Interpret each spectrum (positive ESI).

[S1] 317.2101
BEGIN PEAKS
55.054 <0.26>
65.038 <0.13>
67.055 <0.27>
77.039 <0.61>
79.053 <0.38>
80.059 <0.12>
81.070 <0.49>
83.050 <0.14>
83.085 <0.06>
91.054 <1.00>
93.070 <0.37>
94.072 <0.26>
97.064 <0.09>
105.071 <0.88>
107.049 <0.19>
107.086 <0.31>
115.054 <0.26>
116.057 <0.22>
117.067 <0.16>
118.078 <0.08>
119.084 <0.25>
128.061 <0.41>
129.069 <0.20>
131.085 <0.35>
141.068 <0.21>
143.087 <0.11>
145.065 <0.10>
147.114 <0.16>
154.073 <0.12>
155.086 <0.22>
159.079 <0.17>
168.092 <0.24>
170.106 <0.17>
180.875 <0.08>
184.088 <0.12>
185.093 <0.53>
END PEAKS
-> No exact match. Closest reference: Norethynodrel, C#CC1(O)CCC2C3CCC4=C(CCC(=O)C4)C3CCC21C ([M+H]+ 299.2006), shifted by +18.0106 (+H2O). That gives C20H29O3+. The scaffold is a hypothesis. Retention 5.9 min.
Annotated peaks: m/z 55.054 C4H7+; m/z 65.038 C5H5+; m/z 67.055 C5H7+; m/z 77.039 C6H5+; m/z 79.053 C6H7+; m/z 81.070 C6H9+; m/z 91.054 C7H7+; m/z 93.070 C7H9+; m/z 97.064 C6H9O+; m/z 105.071 C8H9+; m/z 107.049 C7H7O+; m/z 107.086 C8H11+; m/z 115.054 C9H7+; m/z 128.061 C10H8+•; m/z 129.069 C10H9+ (C10H20O3 lost); m/z 131.085 C10H11+ (C10H18O3 lost); m/z 145.065 C10H9O+ (C10H20O2 lost); m/z 155.086 C12H11+ (C8H18O3 lost); m/z 184.088 C13H12O+•

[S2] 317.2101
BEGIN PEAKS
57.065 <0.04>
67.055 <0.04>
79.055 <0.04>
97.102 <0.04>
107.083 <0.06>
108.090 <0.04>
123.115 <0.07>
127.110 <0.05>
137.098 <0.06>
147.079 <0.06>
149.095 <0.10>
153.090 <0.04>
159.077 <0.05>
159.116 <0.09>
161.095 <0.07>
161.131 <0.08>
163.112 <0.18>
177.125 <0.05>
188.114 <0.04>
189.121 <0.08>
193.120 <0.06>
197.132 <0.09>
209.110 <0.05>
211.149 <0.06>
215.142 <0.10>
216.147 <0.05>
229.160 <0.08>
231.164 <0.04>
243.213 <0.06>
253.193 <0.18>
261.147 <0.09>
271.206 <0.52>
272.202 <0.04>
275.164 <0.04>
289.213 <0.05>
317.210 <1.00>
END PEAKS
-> Composition C20H29O3+; not identified further. Class: Prenol lipids. (p = 1.00). Retention 5.9 min.
Annotated peaks: m/z 67.055 C5H7+; m/z 79.055 C6H7+; m/z 97.102 C7H13+; m/z 147.079 C10H11O+ (C10H18O2 lost); m/z 149.095 C10H13O+ (C10H16O2 lost); m/z 159.116 C12H15+ (C8H14O3 lost); m/z 161.095 C11H13O+ (C9H16O2 lost); m/z 161.131 C12H17+ (C8H12O3 lost); m/z 163.112 C11H15O+ (C9H14O2 lost); m/z 197.132 C15H17+ (C5H12O3 lost); m/z 211.149 C16H19+ (C4H10O3 lost); m/z 215.142 C15H19O+ (C5H10O2 lost); m/z 253.193 C19H25+ (CH2O2 + H2O lost); m/z 261.147 C16H21O3+ (C4H8 lost); m/z 271.206 C19H27O+ (CH2O2 lost); m/z 275.164 C17H23O3+ (C3H6 lost); m/z 317.210 C20H29O3+ (precursor)

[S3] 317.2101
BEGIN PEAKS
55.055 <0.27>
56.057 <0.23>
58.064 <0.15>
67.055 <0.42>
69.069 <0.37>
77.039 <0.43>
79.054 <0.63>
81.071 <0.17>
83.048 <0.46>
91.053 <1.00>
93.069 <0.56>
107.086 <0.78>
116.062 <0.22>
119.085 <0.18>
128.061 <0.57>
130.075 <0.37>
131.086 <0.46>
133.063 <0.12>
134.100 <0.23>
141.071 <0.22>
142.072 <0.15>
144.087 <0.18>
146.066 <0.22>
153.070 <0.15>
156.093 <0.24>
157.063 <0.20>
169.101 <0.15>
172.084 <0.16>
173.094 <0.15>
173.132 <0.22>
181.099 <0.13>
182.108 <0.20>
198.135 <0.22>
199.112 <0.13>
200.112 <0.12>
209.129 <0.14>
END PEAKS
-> Composition C20H29O3+; not identified further. (p = 0.96). Retention 5.9 min.
Annotated peaks: m/z 55.055 C4H7+; m/z 67.055 C5H7+; m/z 69.069 C5H9+; m/z 77.039 C6H5+; m/z 79.054 C6H7+; m/z 81.071 C6H9+; m/z 91.053 C7H7+; m/z 107.086 C8H11+; m/z 116.062 C9H8+•; m/z 119.085 C9H11+ (C11H18O3 lost); m/z 131.086 C10H11+ (C10H18O3 lost); m/z 141.071 C11H9+ (C9H20O3 lost); m/z 153.070 C12H9+ (C8H20O3 lost); m/z 156.093 C12H12+•; m/z 169.101 C13H13+ (C7H16O3 lost); m/z 173.132 C13H17+ (C7H12O3 lost); m/z 182.108 C14H14+•; m/z 199.112 C14H15O+ (C6H14O2 lost)

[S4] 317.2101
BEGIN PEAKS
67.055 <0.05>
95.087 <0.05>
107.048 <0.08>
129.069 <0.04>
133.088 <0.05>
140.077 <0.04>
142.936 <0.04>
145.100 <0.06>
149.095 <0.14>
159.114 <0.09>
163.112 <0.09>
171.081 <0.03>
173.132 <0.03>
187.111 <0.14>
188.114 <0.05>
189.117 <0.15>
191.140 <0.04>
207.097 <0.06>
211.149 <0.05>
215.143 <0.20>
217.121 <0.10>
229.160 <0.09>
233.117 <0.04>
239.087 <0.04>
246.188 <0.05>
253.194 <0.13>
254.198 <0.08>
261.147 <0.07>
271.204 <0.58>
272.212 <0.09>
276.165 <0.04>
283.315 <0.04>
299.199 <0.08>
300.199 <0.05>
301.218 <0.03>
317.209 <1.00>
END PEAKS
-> Composition C20H29O3+; not identified further. (p = 1.00). Retention 5.9 min.
Annotated peaks: m/z 67.055 C5H7+; m/z 107.048 C7H7O+; m/z 129.069 C10H9+ (C10H20O3 lost); m/z 145.100 C11H13+ (C9H16O3 lost); m/z 149.095 C10H13O+ (C10H16O2 lost); m/z 163.112 C11H15O+ (C9H14O2 lost); m/z 171.081 C12H11O+ (C8H18O2 lost); m/z 173.132 C13H17+ (C7H12O3 lost); m/z 187.111 C13H15O+ (C7H14O2 lost); m/z 211.149 C16H19+ (C4H10O3 lost); m/z 215.143 C15H19O+ (C5H10O2 lost); m/z 217.121 C14H17O2+ (C6H12O lost); m/z 233.117 C14H17O3+ (C6H12 lost); m/z 253.194 C19H25+ (CH2O2 + H2O lost); m/z 261.147 C16H21O3+ (C4H8 lost); m/z 271.204 C19H27O+ (CH2O2 lost); m/z 272.212 C19H28O+•; m/z 299.199 C20H27O2+ (H2O lost); m/z 317.209 C20H29O3+ (precursor)

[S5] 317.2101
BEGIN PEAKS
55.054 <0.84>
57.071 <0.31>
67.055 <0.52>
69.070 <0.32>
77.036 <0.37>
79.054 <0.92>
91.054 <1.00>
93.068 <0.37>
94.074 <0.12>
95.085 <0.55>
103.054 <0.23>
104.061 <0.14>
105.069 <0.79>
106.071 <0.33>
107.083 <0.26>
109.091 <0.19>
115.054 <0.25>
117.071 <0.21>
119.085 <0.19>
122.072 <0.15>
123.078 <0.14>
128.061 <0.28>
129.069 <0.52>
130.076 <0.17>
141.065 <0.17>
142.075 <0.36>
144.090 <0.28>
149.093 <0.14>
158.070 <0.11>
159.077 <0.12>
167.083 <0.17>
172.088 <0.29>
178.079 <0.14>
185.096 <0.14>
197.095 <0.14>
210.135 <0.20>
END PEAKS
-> Ion C20H29O3+, likely [M+H]+ of C20H28O3; structure open. (p = 0.89). Retention 5.9 min.
Annotated peaks: m/z 55.054 C4H7+; m/z 57.071 C4H9+; m/z 69.070 C5H9+; m/z 79.054 C6H7+; m/z 91.054 C7H7+; m/z 95.085 C7H11+; m/z 103.054 C8H7+; m/z 104.061 C8H8+•; m/z 105.069 C8H9+; m/z 115.054 C9H7+; m/z 119.085 C9H11+ (C11H18O3 lost); m/z 122.072 C8H10O+•; m/z 128.061 C10H8+•; m/z 129.069 C10H9+ (C10H20O3 lost); m/z 172.088 C12H12O+•; m/z 185.096 C13H13O+ (C7H16O2 lost)

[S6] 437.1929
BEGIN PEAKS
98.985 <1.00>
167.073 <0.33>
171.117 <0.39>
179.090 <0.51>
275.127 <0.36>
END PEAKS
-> Not annotated. Retention 6.0 min.

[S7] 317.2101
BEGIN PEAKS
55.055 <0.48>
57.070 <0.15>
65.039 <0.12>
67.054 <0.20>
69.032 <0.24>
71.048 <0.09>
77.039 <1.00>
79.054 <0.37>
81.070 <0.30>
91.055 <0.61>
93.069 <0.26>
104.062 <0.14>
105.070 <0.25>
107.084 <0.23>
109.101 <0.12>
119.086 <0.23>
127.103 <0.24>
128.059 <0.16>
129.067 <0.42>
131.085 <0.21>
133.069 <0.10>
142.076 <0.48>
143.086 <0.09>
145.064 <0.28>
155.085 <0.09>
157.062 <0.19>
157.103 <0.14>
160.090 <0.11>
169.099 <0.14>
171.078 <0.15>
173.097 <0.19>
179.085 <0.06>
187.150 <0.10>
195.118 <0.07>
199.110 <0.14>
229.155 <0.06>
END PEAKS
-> Composition C20H29O3+; not identified further. (p = 1.00). Retention 6.0 min.
Structure candidates for C20H32O5 [M+H-2H2O]+, most likely first: PGI2, CCCCCC(O)C=CC1C(O)CC2OC(=CCCCC(=O)O)CC21 (6%); Prostaglandin H2, CCCCCC(O)C=CC1C2CC(OO2)C1CC=CCCCC(=O)O (4%); other (90%)
Annotated peaks: m/z 55.055 C4H7+; m/z 57.070 C4H9+; m/z 65.039 C5H5+; m/z 67.054 C5H7+; m/z 69.032 C4H5O+; m/z 77.039 C6H5+; m/z 79.054 C6H7+; m/z 81.070 C6H9+; m/z 91.055 C7H7+; m/z 93.069 C7H9+; m/z 104.062 C8H8+•; m/z 105.070 C8H9+; m/z 109.101 C8H13+; m/z 119.086 C9H11+ (C11H18O3 lost); m/z 131.085 C10H11+ (C10H18O3 lost); m/z 143.086 C11H11+ (C9H18O3 lost); m/z 145.064 C10H9O+ (C10H20O2 lost); m/z 155.085 C12H11+ (C8H18O3 lost); m/z 199.110 C14H15O+ (C6H14O2 lost)

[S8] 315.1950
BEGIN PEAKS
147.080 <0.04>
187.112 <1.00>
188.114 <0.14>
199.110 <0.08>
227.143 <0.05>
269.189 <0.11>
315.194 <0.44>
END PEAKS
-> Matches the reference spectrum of 1,4a-dimethyl-9-oxo-7-propan-2-yl-3,4,10,10a-tetrahydro-2H-phenanthrene-1-carboxylic acid. Formula C20H26O3, ion [M+H]+, structure CC(C)c1ccc2c(c1)C(=O)CC1C(C)(C(=O)O)CCCC21C. A positional isomer or stereoisomer could give the same spectrum. Belongs to Prenol lipids. Retention 6.0 min.
Annotated peaks: m/z 147.080 C10H11O+ (C10H16O2 lost); m/z 187.112 C13H15O+ (C7H12O2 lost); m/z 199.110 C14H15O+ (C6H12O2 lost); m/z 227.143 C16H19O+ (C4H8O2 lost); m/z 269.189 C19H25O+ (CH2O2 lost); m/z 315.194 C20H27O3+ (precursor)

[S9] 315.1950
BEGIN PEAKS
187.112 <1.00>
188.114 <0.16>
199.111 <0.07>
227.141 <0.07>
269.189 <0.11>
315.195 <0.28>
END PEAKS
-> 1,4a-dimethyl-9-oxo-7-propan-2-yl-3,4,10,10a-tetrahydro-2H-phenanthrene-1-carboxylic acid, C20H26O3, [M+H]+, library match (level 2). SMILES C(C)(C)c1ccc2c(c1)C(=O)CC1C(C)(C(=O)O)CCCC21C. Belongs to Lipids and lipid-like molecules > Prenol lipids. Retention 6.0 min.
Annotated peaks: m/z 187.112 C13H15O+ (C7H12O2 lost); m/z 199.111 C14H15O+ (C6H12O2 lost); m/z 227.141 C16H19O+ (C4H8O2 lost); m/z 269.189 C19H25O+ (CH2O2 lost); m/z 315.195 C20H27O3+ (precursor)

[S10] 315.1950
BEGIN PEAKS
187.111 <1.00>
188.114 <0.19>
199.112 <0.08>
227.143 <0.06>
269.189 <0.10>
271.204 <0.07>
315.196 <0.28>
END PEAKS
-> Putatively 1,4a-dimethyl-9-oxo-7-propan-2-yl-3,4,10,10a-tetrahydro-2H-phenanthrene-1-carboxylic acid (C20H26O3, [M+H]+): CC(C)c1ccc2c(c1)C(=O)CC1C(C)(C(=O)O)CCCC21C Regioisomers cannot be ruled out by MS2. Compound class: Prenol lipids. Retention 6.1 min.
Annotated peaks: m/z 187.111 C13H15O+ (C7H12O2 lost); m/z 199.112 C14H15O+ (C6H12O2 lost); m/z 227.143 C16H19O+ (C4H8O2 lost); m/z 269.189 C19H25O+ (CH2O2 lost); m/z 271.204 C19H27O+ (CO2 lost); m/z 315.196 C20H27O3+ (precursor)

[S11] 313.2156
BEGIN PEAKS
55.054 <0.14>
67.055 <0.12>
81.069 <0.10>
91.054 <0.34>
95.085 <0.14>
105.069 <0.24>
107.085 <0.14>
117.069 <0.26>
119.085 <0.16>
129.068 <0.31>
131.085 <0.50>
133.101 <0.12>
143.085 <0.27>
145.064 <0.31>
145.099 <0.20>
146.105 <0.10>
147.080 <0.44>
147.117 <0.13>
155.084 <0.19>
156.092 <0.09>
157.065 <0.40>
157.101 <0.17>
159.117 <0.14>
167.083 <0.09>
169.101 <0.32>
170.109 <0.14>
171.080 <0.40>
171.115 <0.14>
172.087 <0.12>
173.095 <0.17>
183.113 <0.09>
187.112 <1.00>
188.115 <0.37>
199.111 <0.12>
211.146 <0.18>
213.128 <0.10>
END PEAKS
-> Ion C21H29O2+, likely [M+H]+ of C21H28O2; structure open. Class: Prenol lipids. (p = 0.92). Retention 6.1 min.
Annotated peaks: m/z 55.054 C4H7+; m/z 67.055 C5H7+; m/z 81.069 C6H9+; m/z 91.054 C7H7+; m/z 95.085 C7H11+; m/z 105.069 C8H9+; m/z 107.085 C8H11+; m/z 117.069 C9H9+ (C12H20O2 lost); m/z 119.085 C9H11+ (C12H18O2 lost); m/z 131.085 C10H11+ (C11H18O2 lost); m/z 133.101 C10H13+ (C11H16O2 lost); m/z 143.085 C11H11+ (C10H18O2 lost); m/z 145.064 C10H9O+ (C11H20O lost); m/z 147.080 C10H11O+ (C11H18O lost); m/z 147.117 C11H15+ (C10H14O2 lost); m/z 157.065 C11H9O+ (C10H20O lost); m/z 157.101 C12H13+ (C9H16O2 lost); m/z 159.117 C12H15+ (C9H14O2 lost); m/z 169.101 C13H13+ (C8H16O2 lost); m/z 170.109 C13H14+•; m/z 171.080 C12H11O+ (C9H18O lost); m/z 173.095 C12H13O+ (C9H16O lost); m/z 187.112 C13H15O+ (C8H14O lost); m/z 199.111 C14H15O+ (C7H14O lost); m/z 213.128 C15H17O+ (C6H12O lost)

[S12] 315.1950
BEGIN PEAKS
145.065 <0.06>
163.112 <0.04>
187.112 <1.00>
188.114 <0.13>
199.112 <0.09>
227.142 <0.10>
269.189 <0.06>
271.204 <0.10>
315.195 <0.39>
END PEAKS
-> Level 2: 1,4a-dimethyl-9-oxo-7-propan-2-yl-3,4,10,10a-tetrahydro-2H-phenanthrene-1-carboxylic acid | C20H26O3 | [M+H]+ | CC(C)c1ccc2c(c1)C(=O)CC1C(C)(C(=O)O)CCCC21C. Class: Lipids and lipid-like molecules / Prenol lipids. Retention 6.1 min.
Annotated peaks: m/z 145.065 C10H9O+ (C10H18O2 lost); m/z 163.112 C11H15O+ (C9H12O2 lost); m/z 187.112 C13H15O+ (C7H12O2 lost); m/z 199.112 C14H15O+ (C6H12O2 lost); m/z 227.142 C16H19O+ (C4H8O2 lost); m/z 269.189 C19H25O+ (CH2O2 lost); m/z 271.204 C19H27O+ (CO2 lost); m/z 315.195 C20H27O3+ (precursor)

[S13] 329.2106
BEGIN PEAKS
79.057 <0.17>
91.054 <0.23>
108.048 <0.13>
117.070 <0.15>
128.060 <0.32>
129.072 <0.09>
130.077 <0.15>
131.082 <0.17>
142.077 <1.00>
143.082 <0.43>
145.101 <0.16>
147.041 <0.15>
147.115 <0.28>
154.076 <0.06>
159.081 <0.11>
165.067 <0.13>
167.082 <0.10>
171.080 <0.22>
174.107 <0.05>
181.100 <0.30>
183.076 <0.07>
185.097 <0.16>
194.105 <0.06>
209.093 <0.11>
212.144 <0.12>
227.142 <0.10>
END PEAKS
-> Composition C21H29O3+; not identified further. (p = 0.98). Retention 6.1 min.
Structure candidates for C21H28O3 [M+H]+, most likely first: C#CC1(O)CCC2C3C(C)CC4=CC(=O)CCC4(O)C3CCC21C (9%); C#CC1(O)CCC2C3CCC4=CC(=O)CCC4(O)C3CCC21CC (3%); other (88%)
Annotated peaks: m/z 91.054 C7H7+; m/z 117.070 C9H9+; m/z 130.077 C10H10+•; m/z 142.077 C11H10+•; m/z 145.101 C11H13+ (C10H16O3 lost); m/z 159.081 C11H11O+ (C10H18O2 lost); m/z 171.080 C12H11O+ (C9H18O2 lost); m/z 181.100 C14H13+ (C7H16O3 lost); m/z 185.097 C13H13O+ (C8H16O2 lost); m/z 227.142 C16H19O+ (C5H10O2 lost)

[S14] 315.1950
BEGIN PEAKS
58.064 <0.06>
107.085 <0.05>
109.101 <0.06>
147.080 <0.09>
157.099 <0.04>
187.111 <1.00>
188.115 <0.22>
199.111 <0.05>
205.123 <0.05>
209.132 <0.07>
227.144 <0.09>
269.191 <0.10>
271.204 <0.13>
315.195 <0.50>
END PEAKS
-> C20H26O3, [M+H]+: 1,4a-dimethyl-9-oxo-7-propan-2-yl-3,4,10,10a-tetrahydro-2H-phenanthrene-1-carboxylic acid or an isomer (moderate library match). CC(C)c1ccc2c(c1)C(=O)CC1C(C)(C(=O)O)CCCC21C. Belongs to Lipids and lipid-like molecules > Prenol lipids. Retention 6.1 min.
Annotated peaks: m/z 107.085 C8H11+; m/z 147.080 C10H11O+ (C10H16O2 lost); m/z 187.111 C13H15O+ (C7H12O2 lost); m/z 199.111 C14H15O+ (C6H12O2 lost); m/z 209.132 C16H17+ (C4H10O3 lost); m/z 227.144 C16H19O+ (C4H8O2 lost); m/z 269.191 C19H25O+ (CH2O2 lost); m/z 271.204 C19H27O+ (CO2 lost); m/z 315.195 C20H27O3+ (precursor)

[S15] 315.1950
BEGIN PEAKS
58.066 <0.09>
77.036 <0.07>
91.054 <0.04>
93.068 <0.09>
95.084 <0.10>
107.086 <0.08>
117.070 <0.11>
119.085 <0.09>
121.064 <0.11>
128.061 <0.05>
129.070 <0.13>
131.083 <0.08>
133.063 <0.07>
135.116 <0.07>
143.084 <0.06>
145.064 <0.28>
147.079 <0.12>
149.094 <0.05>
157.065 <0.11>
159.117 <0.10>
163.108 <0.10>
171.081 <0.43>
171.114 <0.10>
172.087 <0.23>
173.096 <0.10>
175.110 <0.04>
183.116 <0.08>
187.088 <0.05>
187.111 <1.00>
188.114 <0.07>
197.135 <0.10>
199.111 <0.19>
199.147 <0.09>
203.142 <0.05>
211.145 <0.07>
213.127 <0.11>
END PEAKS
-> Ion C20H27O3+, likely [M+H]+ of C20H26O3; structure open. Class: Prenol lipids. (p = 0.93). Retention 6.1 min.
Structure candidates for C20H26O3 [M+H]+, most likely first: CC(C)c1ccc2c(c1)C(=O)CC1C(C)(C(=O)O)CCCC21C (30%); CC(C)c1ccc2c(c1)C(=O)CC1C(C)(OC=O)CCCC21C (13%); CC(C)c1cc2c(cc1O)C1(C)CCCC3(C)C(=O)OC(C2)C31 (5%); CC(C)c1ccc2c(c1)C(=O)CC1(C)C(C(=O)O)CCCC21C (3%); other (49%)
Annotated peaks: m/z 91.054 C7H7+; m/z 107.086 C8H11+; m/z 117.070 C9H9+ (C11H18O3 lost); m/z 119.085 C9H11+ (C11H16O3 lost); m/z 121.064 C8H9O+ (C12H18O2 lost); m/z 129.070 C10H9+ (C10H18O3 lost); m/z 135.116 C10H15+ (C10H12O3 lost); m/z 145.064 C10H9O+ (C10H18O2 lost); m/z 147.079 C10H11O+ (C10H16O2 lost); m/z 157.065 C11H9O+ (C9H18O2 lost); m/z 159.117 C12H15+ (C8H12O3 lost); m/z 171.081 C12H11O+ (C8H16O2 lost); m/z 172.087 C12H12O+•; m/z 173.096 C12H13O+ (C8H14O2 lost); m/z 183.116 C14H15+ (C6H12O3 lost); m/z 187.111 C13H15O+ (C7H12O2 lost); m/z 199.111 C14H15O+ (C6H12O2 lost); m/z 199.147 C15H19+ (C5H8O3 lost); m/z 203.142 C14H19O+ (C6H8O2 lost); m/z 213.127 C15H17O+ (C5H10O2 lost)

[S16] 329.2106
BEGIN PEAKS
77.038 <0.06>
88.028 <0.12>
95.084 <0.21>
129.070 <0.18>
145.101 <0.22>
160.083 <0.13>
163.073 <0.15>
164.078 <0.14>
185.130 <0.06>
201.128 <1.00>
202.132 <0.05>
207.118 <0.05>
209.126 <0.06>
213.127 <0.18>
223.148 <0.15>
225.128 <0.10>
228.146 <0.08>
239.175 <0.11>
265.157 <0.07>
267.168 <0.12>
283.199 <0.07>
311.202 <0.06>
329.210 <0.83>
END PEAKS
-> Composition C21H29O3+; not identified further. (p = 0.99). Retention 6.1 min.
Annotated peaks: m/z 77.038 C6H5+; m/z 129.070 C10H9+; m/z 145.101 C11H13+ (C10H16O3 lost); m/z 201.128 C14H17O+ (C7H12O2 lost); m/z 213.127 C15H17O+ (C6H12O2 lost); m/z 223.148 C17H19+ (C4H10O3 lost); m/z 225.128 C16H17O+ (C5H12O2 lost); m/z 265.157 C19H21O+ (C2H8O2 lost); m/z 311.202 C21H27O2+ (H2O lost); m/z 329.210 C21H29O3+ (precursor)

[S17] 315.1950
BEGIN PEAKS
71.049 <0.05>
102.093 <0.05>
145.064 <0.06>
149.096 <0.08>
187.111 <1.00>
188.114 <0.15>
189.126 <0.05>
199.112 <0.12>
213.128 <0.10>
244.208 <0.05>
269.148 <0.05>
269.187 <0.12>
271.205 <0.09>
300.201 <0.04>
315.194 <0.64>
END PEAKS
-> [M+H]+ of C20H26O3. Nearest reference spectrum 1,4a-dimethyl-9-oxo-7-propan-2-yl-3,4,10,10a-tetrahydro-2H-phenanthrene-1-carboxylic acid, CC(C)c1ccc2c(c1)C(=O)CC1C(C)(C(=O)O)CCCC21C; the fit is partial, so an isomer is as likely. Belongs to Prenol lipids. Retention 6.2 min.
Annotated peaks: m/z 145.064 C10H9O+ (C10H18O2 lost); m/z 187.111 C13H15O+ (C7H12O2 lost); m/z 199.112 C14H15O+ (C6H12O2 lost); m/z 213.128 C15H17O+ (C5H10O2 lost); m/z 271.205 C19H27O+ (CO2 lost); m/z 315.194 C20H27O3+ (precursor)

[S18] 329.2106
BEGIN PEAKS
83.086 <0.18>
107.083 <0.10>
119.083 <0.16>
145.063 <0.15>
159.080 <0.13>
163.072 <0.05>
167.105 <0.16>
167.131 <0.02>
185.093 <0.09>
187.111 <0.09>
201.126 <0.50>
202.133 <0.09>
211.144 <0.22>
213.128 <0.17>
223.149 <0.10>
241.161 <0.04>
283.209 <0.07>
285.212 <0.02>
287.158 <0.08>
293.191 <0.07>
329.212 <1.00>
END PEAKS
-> Composition C21H29O3+; not identified further. (p = 0.94). Retention 6.2 min.
Structure candidates for C21H28O3 [M+H]+, most likely first: CCC1(C(=O)O)CCCC2(C)c3ccc(C(C)C)cc3C(=O)CC12 (30%); Cc1c(C(C)C)ccc2c1C(=O)CC1C(C)(C(=O)O)CCCC21C (16%); other (54%)
Annotated peaks: m/z 83.086 C6H11+; m/z 159.080 C11H11O+ (C10H18O2 lost); m/z 187.111 C13H15O+ (C8H14O2 lost); m/z 201.126 C14H17O+ (C7H12O2 lost); m/z 213.128 C15H17O+ (C6H12O2 lost); m/z 223.149 C17H19+ (C4H10O3 lost); m/z 293.191 C21H25O+ (2 H2O lost); m/z 329.212 C21H29O3+ (precursor)

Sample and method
Source: Tolypocladium inflatum
Mass spectrometer: 6545 Q-TOF LC/MS
Preparation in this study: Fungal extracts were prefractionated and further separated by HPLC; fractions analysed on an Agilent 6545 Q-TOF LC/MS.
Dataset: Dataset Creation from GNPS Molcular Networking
